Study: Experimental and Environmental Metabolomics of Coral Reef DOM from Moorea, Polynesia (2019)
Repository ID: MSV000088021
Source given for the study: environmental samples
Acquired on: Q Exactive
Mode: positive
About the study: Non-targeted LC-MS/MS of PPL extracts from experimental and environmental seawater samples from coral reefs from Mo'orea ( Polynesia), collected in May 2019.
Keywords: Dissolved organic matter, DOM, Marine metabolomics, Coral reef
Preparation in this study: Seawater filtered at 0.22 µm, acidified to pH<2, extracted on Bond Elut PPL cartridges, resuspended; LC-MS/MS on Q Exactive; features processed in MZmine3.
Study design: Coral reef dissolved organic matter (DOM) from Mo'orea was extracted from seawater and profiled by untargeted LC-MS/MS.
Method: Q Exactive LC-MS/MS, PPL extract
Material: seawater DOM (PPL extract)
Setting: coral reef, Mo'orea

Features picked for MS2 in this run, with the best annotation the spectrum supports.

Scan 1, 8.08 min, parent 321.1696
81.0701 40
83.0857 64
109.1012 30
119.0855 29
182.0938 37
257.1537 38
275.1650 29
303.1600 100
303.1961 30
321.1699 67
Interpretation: Ion C18H25O5+, likely [M+H]+ of C18H24O5; structure open.
Peak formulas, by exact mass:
m/z 321.1699 precursor
m/z 303.1600 C18H23O4+ loss of H2O
m/z 275.1650 C17H23O3+ loss of CH2O2
m/z 257.1537 C17H21O2+ loss of CH2O2 + H2O
m/z 182.0938 C10H14O3+•
m/z 119.0855 C9H11+
m/z 109.1012 C8H13+
m/z 83.0857 C6H11+
m/z 81.0701 C6H9+

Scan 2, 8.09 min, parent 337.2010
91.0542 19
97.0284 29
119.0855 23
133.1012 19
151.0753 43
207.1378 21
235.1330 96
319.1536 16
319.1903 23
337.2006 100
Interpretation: Composition C19H29O5+; not identified further.
Peak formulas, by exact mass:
m/z 337.2006 precursor
m/z 319.1903 C19H27O4+ loss of H2O
m/z 235.1330 C14H19O3+
m/z 207.1378 C13H19O2+
m/z 151.0753 C9H11O2+
m/z 133.1012 C10H13+
m/z 119.0855 C9H11+
m/z 97.0284 C5H5O2+
m/z 91.0542 C7H7+

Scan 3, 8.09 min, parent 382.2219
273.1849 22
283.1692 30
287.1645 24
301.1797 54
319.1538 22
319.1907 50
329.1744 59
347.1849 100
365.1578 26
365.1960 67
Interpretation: Ion C20H32NO6+, likely [M+NH4]+ of C20H28O6; structure open.
Peak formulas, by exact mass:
m/z 365.1960 C20H29O6+ loss of NH3
m/z 347.1849 C20H27O5+ loss of H2O + NH3
m/z 329.1744 C20H25O4+ loss of 2 H2O + NH3
m/z 319.1907 C19H27O4+ loss of CH5NO2
m/z 319.1538 C18H23O5+ loss of C2H9NO
m/z 301.1797 C19H25O3+ loss of CH7NO3
m/z 287.1645 C18H23O3+ loss of C2H9NO3
m/z 283.1692 C19H23O2+ loss of CH9NO4
m/z 273.1849 C18H25O2+

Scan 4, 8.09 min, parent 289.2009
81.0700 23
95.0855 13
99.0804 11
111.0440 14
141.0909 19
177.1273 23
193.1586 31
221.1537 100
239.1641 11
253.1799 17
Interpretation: Ion C15H29O5+, likely [M+H]+ of C15H28O5; structure open.
Peak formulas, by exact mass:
m/z 253.1799 C15H25O3+ loss of 2 H2O
m/z 239.1641 C14H23O3+ loss of CH6O2
m/z 221.1537 C14H21O2+ loss of CH8O3
m/z 193.1586 C13H21O+ loss of C2H8O4
m/z 177.1273 C12H17O+
m/z 141.0909 C8H13O2+
m/z 111.0440 C6H7O2+
m/z 99.0804 C6H11O+
m/z 95.0855 C7H11+
m/z 81.0700 C6H9+

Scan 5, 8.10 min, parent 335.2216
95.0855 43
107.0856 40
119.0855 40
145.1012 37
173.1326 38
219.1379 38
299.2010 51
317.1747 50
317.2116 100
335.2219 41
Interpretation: Composition C20H31O4+; not identified further.
Peak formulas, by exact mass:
m/z 335.2219 precursor
m/z 317.2116 C20H29O3+ loss of H2O
m/z 299.2010 C20H27O2+ loss of 2 H2O
m/z 219.1379 C14H19O2+
m/z 173.1326 C13H17+
m/z 145.1012 C11H13+
m/z 119.0855 C9H11+
m/z 107.0856 C8H11+
m/z 95.0855 C7H11+

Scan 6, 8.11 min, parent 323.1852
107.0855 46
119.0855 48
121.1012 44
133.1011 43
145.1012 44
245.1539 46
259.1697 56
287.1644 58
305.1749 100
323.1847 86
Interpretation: Ion C18H27O5+, likely [M+H]+ of C18H26O5; structure open.
Peak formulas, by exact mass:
m/z 323.1847 precursor
m/z 305.1749 C18H25O4+ loss of H2O
m/z 287.1644 C18H23O3+ loss of 2 H2O
m/z 259.1697 C17H23O2+ loss of CH2O2 + H2O
m/z 245.1539 C16H21O2+ loss of C2H6O3
m/z 145.1012 C11H13+
m/z 133.1011 C10H13+
m/z 121.1012 C9H13+
m/z 119.0855 C9H11+
m/z 107.0855 C8H11+

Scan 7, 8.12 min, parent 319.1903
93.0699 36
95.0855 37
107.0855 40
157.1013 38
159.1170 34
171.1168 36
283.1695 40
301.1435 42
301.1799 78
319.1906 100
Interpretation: Composition C19H27O4+; not identified further.
Peak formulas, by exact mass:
m/z 319.1906 precursor
m/z 301.1799 C19H25O3+ loss of H2O
m/z 283.1695 C19H23O2+ loss of 2 H2O
m/z 171.1168 C13H15+
m/z 159.1170 C12H15+
m/z 157.1013 C12H13+
m/z 107.0855 C8H11+
m/z 95.0855 C7H11+
m/z 93.0699 C7H9+

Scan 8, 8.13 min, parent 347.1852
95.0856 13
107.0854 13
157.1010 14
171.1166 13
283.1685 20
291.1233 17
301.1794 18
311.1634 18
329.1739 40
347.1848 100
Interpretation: Composition C20H27O5+; not identified further. May be an in-source fragment of 3.
Peak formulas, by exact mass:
m/z 347.1848 precursor
m/z 329.1739 C20H25O4+ loss of H2O
m/z 311.1634 C20H23O3+ loss of 2 H2O
m/z 301.1794 C19H25O3+ loss of CH2O2
m/z 291.1233 C16H19O5+ loss of C4H8
m/z 283.1685 C19H23O2+ loss of CH2O2 + H2O
m/z 171.1166 C13H15+
m/z 157.1010 C12H13+
m/z 107.0854 C8H11+
m/z 95.0856 C7H11+

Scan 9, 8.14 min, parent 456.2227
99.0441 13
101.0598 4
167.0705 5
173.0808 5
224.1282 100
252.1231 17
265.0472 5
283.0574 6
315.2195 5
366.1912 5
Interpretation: Tentative composition C22H34NO9+.
Peak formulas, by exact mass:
m/z 366.1912 C19H28NO6+ loss of C3H6O3
m/z 252.1231 C13H18NO4+
m/z 224.1282 C12H18NO3+
m/z 173.0808 C8H13O4+
m/z 167.0705 C9H11O3+
m/z 101.0598 C5H9O2+
m/z 99.0441 C5H7O2+

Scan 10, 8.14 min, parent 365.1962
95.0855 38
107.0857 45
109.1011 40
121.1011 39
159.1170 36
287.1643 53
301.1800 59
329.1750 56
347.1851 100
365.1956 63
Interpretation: Composition C20H29O6+; not identified further.
Peak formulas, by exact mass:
m/z 365.1956 precursor
m/z 347.1851 C20H27O5+ loss of H2O
m/z 329.1750 C20H25O4+ loss of 2 H2O
m/z 301.1800 C19H25O3+ loss of CH2O2 + H2O
m/z 287.1643 C18H23O3+ loss of C2H6O3
m/z 159.1170 C12H15+
m/z 121.1011 C9H13+
m/z 109.1011 C8H13+
m/z 107.0857 C8H11+
m/z 95.0855 C7H11+

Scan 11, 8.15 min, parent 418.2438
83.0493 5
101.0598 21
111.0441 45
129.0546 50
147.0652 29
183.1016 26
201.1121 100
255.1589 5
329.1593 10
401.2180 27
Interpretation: Composition C20H36NO8+; not identified further.
Peak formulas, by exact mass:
m/z 401.2180 C20H33O8+ loss of NH3
m/z 329.1593 C16H25O7+ loss of C4H11NO
m/z 255.1589 C14H23O4+
m/z 201.1121 C10H17O4+
m/z 183.1016 C10H15O3+
m/z 147.0652 C6H11O4+
m/z 129.0546 C6H9O3+
m/z 111.0441 C6H7O2+
m/z 101.0598 C5H9O2+
m/z 83.0493 C5H7O+

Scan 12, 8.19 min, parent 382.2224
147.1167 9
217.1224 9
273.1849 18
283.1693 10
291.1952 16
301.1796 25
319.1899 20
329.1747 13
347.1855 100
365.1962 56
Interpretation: Ion C20H32NO6+, likely [M+NH4]+ of C20H28O6; structure open.
Peak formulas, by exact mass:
m/z 365.1962 C20H29O6+ loss of NH3
m/z 347.1855 C20H27O5+ loss of H2O + NH3
m/z 329.1747 C20H25O4+ loss of 2 H2O + NH3
m/z 319.1899 C19H27O4+ loss of CH5NO2
m/z 301.1796 C19H25O3+ loss of CH7NO3
m/z 291.1952 C18H27O3+ loss of C2H5NO3
m/z 283.1693 C19H23O2+ loss of CH9NO4
m/z 273.1849 C18H25O2+
m/z 217.1224 C14H17O2+
m/z 147.1167 C11H15+

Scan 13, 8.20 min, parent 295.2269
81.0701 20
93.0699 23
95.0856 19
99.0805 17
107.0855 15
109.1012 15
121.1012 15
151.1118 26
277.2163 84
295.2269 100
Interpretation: Composition C18H31O3+; not identified further.
Peak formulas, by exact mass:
m/z 295.2269 precursor
m/z 277.2163 C18H29O2+ loss of H2O
m/z 151.1118 C10H15O+
m/z 121.1012 C9H13+
m/z 109.1012 C8H13+
m/z 107.0855 C8H11+
m/z 99.0805 C6H11O+
m/z 95.0856 C7H11+
m/z 93.0699 C7H9+
m/z 81.0701 C6H9+

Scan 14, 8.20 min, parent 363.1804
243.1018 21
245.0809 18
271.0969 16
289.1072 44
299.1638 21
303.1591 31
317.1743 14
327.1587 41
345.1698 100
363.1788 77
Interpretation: Ion C20H27O6+, likely [M+H]+ of C20H26O6; structure open.
Peak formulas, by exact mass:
m/z 363.1788 precursor
m/z 345.1698 C20H25O5+ loss of H2O
m/z 327.1587 C20H23O4+ loss of 2 H2O
m/z 317.1743 C19H25O4+ loss of CH2O2
m/z 303.1591 C18H23O4+ loss of C2H4O2
m/z 299.1638 C19H23O3+ loss of CH2O2 + H2O
m/z 289.1072 C16H17O5+ loss of C4H10O
m/z 245.0809 C14H13O4+
m/z 243.1018 C15H15O3+
Candidates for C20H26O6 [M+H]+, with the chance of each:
0.06 Nodosin, C=C1C(=O)C23CC1CC(O)C2C12COC(O)C1C(C)(C)CCC2OC3=O
0.04 CC1COC2CC34C5CC(C(C)(C)C)C36CC(=O)OC6OC4(C(=O)O5)C12
0.90 other

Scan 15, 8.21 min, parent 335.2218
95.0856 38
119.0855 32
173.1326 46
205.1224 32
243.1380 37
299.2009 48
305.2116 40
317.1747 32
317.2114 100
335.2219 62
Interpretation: Ion C20H31O4+, likely [M+H]+ of C20H30O4; structure open.
Peak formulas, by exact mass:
m/z 335.2219 precursor
m/z 317.2114 C20H29O3+ loss of H2O
m/z 305.2116 C19H29O3+ loss of CH2O
m/z 299.2009 C20H27O2+ loss of 2 H2O
m/z 205.1224 C13H17O2+
m/z 173.1326 C13H17+
m/z 119.0855 C9H11+
m/z 95.0856 C7H11+

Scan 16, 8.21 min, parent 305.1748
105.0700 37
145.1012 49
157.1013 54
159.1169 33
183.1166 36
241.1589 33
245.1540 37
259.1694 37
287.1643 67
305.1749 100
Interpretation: Composition C18H25O4+; not identified further.
Peak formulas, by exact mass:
m/z 305.1749 precursor
m/z 287.1643 C18H23O3+ loss of H2O
m/z 259.1694 C17H23O2+ loss of CH2O2
m/z 245.1540 C16H21O2+ loss of C2H4O2
m/z 241.1589 C17H21O+ loss of CH2O2 + H2O
m/z 183.1166 C14H15+
m/z 159.1169 C12H15+
m/z 157.1013 C12H13+
m/z 145.1012 C11H13+
m/z 105.0700 C8H9+

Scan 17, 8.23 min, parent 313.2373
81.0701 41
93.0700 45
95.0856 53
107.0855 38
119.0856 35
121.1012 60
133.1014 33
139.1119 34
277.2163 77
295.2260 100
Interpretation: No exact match. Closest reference: FA 18:2;O3 ([M+H-H2O]+ 311.2217), shifted by +2.0157 (+H2). That gives C18H33O4+. The scaffold is a hypothesis.
Peak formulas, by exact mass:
m/z 295.2260 C18H31O3+ loss of H2O
m/z 277.2163 C18H29O2+ loss of 2 H2O
m/z 139.1119 C9H15O+
m/z 133.1014 C10H13+
m/z 121.1012 C9H13+
m/z 119.0856 C9H11+
m/z 107.0855 C8H11+
m/z 95.0856 C7H11+
m/z 93.0700 C7H9+
m/z 81.0701 C6H9+

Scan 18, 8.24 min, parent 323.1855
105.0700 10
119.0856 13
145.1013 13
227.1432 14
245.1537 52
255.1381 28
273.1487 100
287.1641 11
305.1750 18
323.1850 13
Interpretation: Composition C18H27O5+; not identified further.
Peak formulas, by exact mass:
m/z 323.1850 precursor
m/z 305.1750 C18H25O4+ loss of H2O
m/z 287.1641 C18H23O3+ loss of 2 H2O
m/z 273.1487 C17H21O3+ loss of CH6O2
m/z 255.1381 C17H19O2+ loss of CH8O3
m/z 245.1537 C16H21O2+ loss of C2H6O3
m/z 227.1432 C16H19O+ loss of C2H8O4
m/z 145.1013 C11H13+
m/z 119.0856 C9H11+
m/z 105.0700 C8H9+

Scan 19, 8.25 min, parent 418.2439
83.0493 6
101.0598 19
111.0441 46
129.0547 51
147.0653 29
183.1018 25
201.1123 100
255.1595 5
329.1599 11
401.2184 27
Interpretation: Composition C20H36NO8+; not identified further.
Peak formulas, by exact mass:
m/z 401.2184 C20H33O8+ loss of NH3
m/z 329.1599 C16H25O7+ loss of C4H11NO
m/z 255.1595 C14H23O4+
m/z 201.1123 C10H17O4+
m/z 183.1018 C10H15O3+
m/z 147.0653 C6H11O4+
m/z 129.0547 C6H9O3+
m/z 111.0441 C6H7O2+
m/z 101.0598 C5H9O2+
m/z 83.0493 C5H7O+

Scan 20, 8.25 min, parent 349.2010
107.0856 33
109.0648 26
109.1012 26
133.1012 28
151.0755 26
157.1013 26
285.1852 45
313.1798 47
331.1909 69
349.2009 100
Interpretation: Ion C20H29O5+, likely [M+H]+ of C20H28O5; structure open.
Peak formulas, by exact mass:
m/z 349.2009 precursor
m/z 331.1909 C20H27O4+ loss of H2O
m/z 313.1798 C20H25O3+ loss of 2 H2O
m/z 285.1852 C19H25O2+ loss of CH2O2 + H2O
m/z 157.1013 C12H13+
m/z 151.0755 C9H11O2+
m/z 133.1012 C10H13+
m/z 109.1012 C8H13+
m/z 109.0648 C7H9O+
m/z 107.0856 C8H11+
